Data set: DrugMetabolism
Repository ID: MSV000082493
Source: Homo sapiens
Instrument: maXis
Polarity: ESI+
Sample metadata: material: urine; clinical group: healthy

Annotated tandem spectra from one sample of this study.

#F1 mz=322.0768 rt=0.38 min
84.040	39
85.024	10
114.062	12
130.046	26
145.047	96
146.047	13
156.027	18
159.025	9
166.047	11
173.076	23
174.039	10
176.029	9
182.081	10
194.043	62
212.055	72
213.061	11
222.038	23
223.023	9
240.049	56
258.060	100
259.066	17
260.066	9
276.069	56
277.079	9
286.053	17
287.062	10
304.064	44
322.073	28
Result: C11H16NO10+; most likely C11H15NO10 as [M+H]+. No structure assigned. Estimated probability 0.91.
Annotated peaks: 322.073: precursor | 304.064: C11H14NO9+ | 286.053: C11H12NO8+ | 276.069: C10H14NO8+ | 258.060: C10H12NO7+ | 240.049: C10H10NO6+ | 223.023: C10H7O6+ | 222.038: C10H8NO5+ | 212.055: C9H10NO5+ | 194.043: C9H8NO4+ | 182.081: C9H12NO3+ | 174.039: C6H8NO5+ | 156.027: C6H6NO4+
Chance of each structure for C11H15NO10 [M+H]+: O=C(O)CCC(NC(=O)CC(O)(CC(=O)O)C(=O)O)C(=O)O (14%) | O=C(O)CCC(NC(CC(C(=O)O)C(=O)O)C(=O)O)C(=O)O (in silico) (5%) | none of these (81%)

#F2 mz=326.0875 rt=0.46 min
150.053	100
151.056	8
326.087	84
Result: C14H16NO8+; most likely C14H15NO8 as [M+H]+. No structure assigned. Likely class: Organooxygen compounds. Estimated probability 0.90.
Annotated peaks: 326.087: precursor | 150.053: C8H8NO2+

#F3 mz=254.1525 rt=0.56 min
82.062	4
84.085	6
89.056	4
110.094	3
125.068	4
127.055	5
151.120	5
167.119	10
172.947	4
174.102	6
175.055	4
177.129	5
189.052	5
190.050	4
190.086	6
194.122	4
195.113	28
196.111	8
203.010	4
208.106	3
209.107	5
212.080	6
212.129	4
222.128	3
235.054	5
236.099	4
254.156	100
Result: Not annotated.

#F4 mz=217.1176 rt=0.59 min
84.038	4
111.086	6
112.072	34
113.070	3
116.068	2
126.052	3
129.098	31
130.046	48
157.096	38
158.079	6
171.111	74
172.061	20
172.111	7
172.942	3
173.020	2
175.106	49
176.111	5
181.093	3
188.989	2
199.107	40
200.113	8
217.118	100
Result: C9H17N2O4+; most likely C9H16N2O4 as [M+H]+. No structure assigned. Likely class: Carboxylic acids and derivatives. Estimated probability 0.91.
Annotated peaks: 217.118: precursor | 199.107: C9H15N2O3+ | 175.106: C7H15N2O3+ | 172.061: C7H10NO4+ | 171.111: C8H15N2O2+ | 158.079: C7H12NO3+ | 157.096: C7H13N2O2+
Chance of each structure for C9H16N2O4 [M+H]+: N-acetyltheanine, CCNC(=O)CCC(NC(C)=O)C(=O)O (46%) | none of these (54%)

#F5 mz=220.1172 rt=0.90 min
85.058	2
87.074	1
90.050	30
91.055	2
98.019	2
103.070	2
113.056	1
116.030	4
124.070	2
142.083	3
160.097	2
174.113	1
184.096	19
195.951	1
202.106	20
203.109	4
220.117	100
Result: [M+H]+, C9H17NO5, CC(C)(CO)C(O)C(=O)NCCC(=O)O, pantothenic acid [level 2].
Annotated peaks: 220.117: precursor | 202.106: C9H16NO4+ | 184.096: C9H14NO3+ | 174.113: C8H16NO3+ | 160.097: C7H14NO3+

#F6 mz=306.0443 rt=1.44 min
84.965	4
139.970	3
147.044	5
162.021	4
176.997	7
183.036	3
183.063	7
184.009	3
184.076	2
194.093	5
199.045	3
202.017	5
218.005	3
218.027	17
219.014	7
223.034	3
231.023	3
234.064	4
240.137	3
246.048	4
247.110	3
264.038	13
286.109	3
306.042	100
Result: C9H17NNaO5S2+; most likely C9H17NO5S2 as [M+Na]+. No structure assigned. Likely class: Carboxylic acids and derivatives. This ion alone may not settle the call. Estimated probability 0.93.
Annotated peaks: 306.042: precursor | 219.014: C8H11O3S2+ | 199.045: C6H15O3S2+ | 184.076: C7H15NNaOS+ | 184.009: C4H10NO3S2+ | 162.021: C5H8NO3S+ | 147.044: C9H7O2+

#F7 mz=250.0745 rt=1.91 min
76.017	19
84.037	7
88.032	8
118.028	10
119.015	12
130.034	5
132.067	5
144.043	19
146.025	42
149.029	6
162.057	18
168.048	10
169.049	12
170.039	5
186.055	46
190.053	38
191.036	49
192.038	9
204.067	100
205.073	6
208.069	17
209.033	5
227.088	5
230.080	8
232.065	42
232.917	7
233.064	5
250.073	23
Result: C9H16NO5S+; most likely C9H15NO5S as [M+H]+. No structure assigned. Likely class: Carboxylic acids and derivatives. Estimated probability 0.95.
Annotated peaks: 250.073: precursor | 232.065: C9H14NO4S+ | 204.067: C8H14NO3S+ | 191.036: C7H11O4S+ | 190.053: C7H12NO3S+ | 169.049: C8H9O4+ | 168.048: C8H10NOS+ | 162.057: C6H12NO2S+ | 144.043: C9H6NO+ | 119.015: C4H7O2S+ | 118.028: C7H4NO+
Chance of each structure for C9H15NO5S [M+H]+: CC(=O)NC(CSCC(C)C(=O)O)C(=O)O (32%) | CC(=O)NC(CSCCCC(=O)O)C(=O)O (in silico) (7%) | 3-[(2R)-2-acetamido-2-carboxyethyl]sulfanylbutanoic acid, CC(=O)NC(CSC(C)CC(=O)O)C(=O)O (3%) | none of these (58%)

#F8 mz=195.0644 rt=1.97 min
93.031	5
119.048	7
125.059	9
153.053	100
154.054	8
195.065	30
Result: Vanillin acetate, C10H10O4, [M+H]+, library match (level 2). SMILES COc1cc(C=O)ccc1OC(C)=O. Compound class: Benzenoids > Phenol esters.
Annotated peaks: 195.065: precursor | 153.053: C8H9O3+ | 125.059: C7H9O2+

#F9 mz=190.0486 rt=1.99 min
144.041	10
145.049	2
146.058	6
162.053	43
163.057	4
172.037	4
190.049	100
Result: C10H8NO3+; most likely C10H7NO3 as [M+H]+. No structure assigned. Likely class: Quinolines and derivatives. Estimated probability 0.98.
Annotated peaks: 190.049: precursor | 172.037: C10H6NO2+ | 162.053: C9H8NO2+ | 146.058: C9H8NO+

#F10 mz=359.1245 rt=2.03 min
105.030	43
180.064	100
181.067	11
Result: The ion is C18H19N2O6+. Likely class: Benzene and substituted derivatives. Estimated probability 0.99.
Annotated peaks: 180.064: C9H10NO3+ | 105.030: C2H5N2O3+

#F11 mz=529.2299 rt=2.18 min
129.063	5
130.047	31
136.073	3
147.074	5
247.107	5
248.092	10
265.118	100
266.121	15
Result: The ion is C26H33N4O8+. Likely class: Carboxylic acids and derivatives. Estimated probability 0.99.
Annotated peaks: 265.118: C13H17N2O4+ | 248.092: C13H14NO4+ | 247.107: C13H15N2O3+ | 147.074: C5H11N2O3+

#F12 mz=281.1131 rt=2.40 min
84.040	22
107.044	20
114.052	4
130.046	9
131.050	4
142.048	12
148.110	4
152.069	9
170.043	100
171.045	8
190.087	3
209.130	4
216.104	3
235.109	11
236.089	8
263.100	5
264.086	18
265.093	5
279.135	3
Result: C13H17N2O5+; most likely C13H16N2O5 as [M+H]+. No structure assigned. Estimated probability 0.92.
Annotated peaks: 264.086: C13H14NO5+ | 263.100: C13H15N2O4+ | 236.089: C12H14NO4+ | 235.109: C12H15N2O3+ | 170.043: C7H8NO4+ | 152.069: C8H10NO2+ | 107.044: C2H7N2O3+
Chance of each structure for C13H16N2O5 [M+H]+: 5-amino-5-oxo-2-[(2-phenoxyacetyl)amino]pentanoic acid, NC(=O)CCC(NC(=O)COc1ccccc1)C(=O)O (in silico) (22%) | none of these (78%)

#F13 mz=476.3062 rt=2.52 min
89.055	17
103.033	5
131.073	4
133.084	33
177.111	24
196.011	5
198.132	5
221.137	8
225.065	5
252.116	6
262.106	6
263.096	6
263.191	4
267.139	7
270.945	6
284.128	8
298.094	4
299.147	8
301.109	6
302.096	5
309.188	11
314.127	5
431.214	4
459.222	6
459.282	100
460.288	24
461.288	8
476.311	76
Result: Not annotated.

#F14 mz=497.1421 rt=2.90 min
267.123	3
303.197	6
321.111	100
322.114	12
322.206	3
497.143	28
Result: C24H26NaO10+; most likely C24H26O10 as [M+Na]+. No structure assigned. Likely class: Lignan glycosides. This ion alone may not settle the call. Estimated probability 0.91.

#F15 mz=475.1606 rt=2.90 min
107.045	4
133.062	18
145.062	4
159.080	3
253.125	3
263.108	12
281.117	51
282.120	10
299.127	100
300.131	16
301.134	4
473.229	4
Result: C24H27O10+; most likely C24H26O10 as [M+H]+. No structure assigned. Likely class: Lignan glycosides. Estimated probability 0.93.
Annotated peaks: 299.127: C18H19O4+ | 281.117: C18H17O3+ | 263.108: C18H15O2+
Chance of each structure for C24H26O10 [M+H]+: Enterolactone 3''-glucuronide, O=C1OCC(Cc2cccc(OC3OC(C(=O)O)C(O)C(O)C3O)c2)C1Cc1cccc(O)c1 (36%) | Enterolactone 3'-glucuronide, O=C1OCC(Cc2cccc(O)c2)C1Cc1cccc(OC2OC(C(=O)O)C(O)C(O)C2O)c1 (32%) | none of these (32%)

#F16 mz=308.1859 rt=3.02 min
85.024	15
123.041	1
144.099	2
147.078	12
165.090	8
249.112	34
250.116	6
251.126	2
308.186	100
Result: The ion is C17H26NO4+. Estimated probability 0.92.
Annotated peaks: 308.186: precursor | 251.126: C14H19O4+ | 249.112: C14H17O4+ | 165.090: C10H13O2+ | 147.078: C10H11O+

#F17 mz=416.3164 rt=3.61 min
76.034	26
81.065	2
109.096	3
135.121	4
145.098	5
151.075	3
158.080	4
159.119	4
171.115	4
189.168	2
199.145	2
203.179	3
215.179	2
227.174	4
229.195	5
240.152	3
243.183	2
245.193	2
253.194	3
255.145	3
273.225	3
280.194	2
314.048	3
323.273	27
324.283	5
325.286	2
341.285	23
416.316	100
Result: The ion is C26H42NO3+. Likely class: Steroids and steroid derivatives. Estimated probability 1.00.
Annotated peaks: 416.316: precursor | 341.285: C24H37O+ | 323.273: C24H35+ | 253.194: C19H25+ | 229.195: C17H25+ | 215.179: C16H23+ | 203.179: C15H23+ | 171.115: C13H15+ | 158.080: C7H12NO3+ | 151.075: C9H11O2+
